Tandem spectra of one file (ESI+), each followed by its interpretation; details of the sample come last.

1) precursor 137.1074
HIGH (above 33% of base peak): 137.1073 [precursor] | LOW (below 8%): 77.0328, 87.0452, 94.0648 [C6H8N+ (C2H5N lost)], 95.0600 [C5H7N2+ (C3H6 lost)], 96.0559, 96.0805 [C6H10N+ (C2H3N lost)], 109.0759 [C6H9N2+ (C2H4 lost)]
Annotation: Ion formula C8H13N2+; adduct and structure open. RT = 9.4 min

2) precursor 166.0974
HIGH (above 33% of base peak): 124.0869 [C6H10N3+ (C2H2O lost)], 166.0975 [precursor] | MID (8-33%): 87.0440, 125.0717 [C6H9N2O+ (C2H3N lost)], 125.0820, 148.0869 [C8H10N3+ (H2O lost)] | LOW (below 8%): 59.0608, 80.9481, 83.0605 [C4H7N2+ (C4H5NO lost)], 107.0603 [C6H7N2+ (C2H5NO lost)], 125.0904
Annotation: Ion formula C8H12N3O+; adduct and structure open. RT = 9.4 min

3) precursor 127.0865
HIGH (above 33% of base peak): 59.0608 [C2H7N2+ (C4H4O lost)], 85.0761 [C4H9N2+ (C2H2O lost)], 109.0762 [C6H9N2+ (H2O lost)], 127.0865 [precursor] | MID (8-33%): 68.0499 [C4H6N+ (C2H5NO lost)], 69.0339 [C4H5O+ (C2H6N2 lost)], 85.0397 [C3H5N2O+ (C3H6 lost)] | LOW (below 8%): 57.9845, 70.0655 [C4H8N+ (C2H3NO lost)], 83.0854, 99.0910 [C5H11N2+ (CO lost)], 105.1301
Annotation: C6H11N2O+; most likely C6H10N2O as [M+H]+. No structure assigned. RT = 9.3 min.
Candidates for C6H10N2O [M+H]+, with the chance of each: 2,4-dimethyl-4,5-dihydro-1H-pyrimidin-6-one, CC1=NC(C)CC(=O)N1 9%; 2,5-dimethyl-4,5-dihydro-1H-pyrimidin-6-one, CC1=NCC(C)C(=O)N1 5%; not listed 86%

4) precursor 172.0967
HIGH (above 33% of base peak): 87.0441 [C4H7O2+ (C4H7NO lost)] | MID (8-33%): 89.0710, 172.0971 [precursor] | LOW (below 8%): 72.0446 [C3H6NO+ (C5H8O2 lost)], 86.0601, 130.0611, 130.1591
Annotation: Ion formula C8H14NO3+; adduct and structure open. RT = 9.4 min

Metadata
Instrument: Q Exactive
Run type: blank
Dataset: SEED - Fpr1
Repository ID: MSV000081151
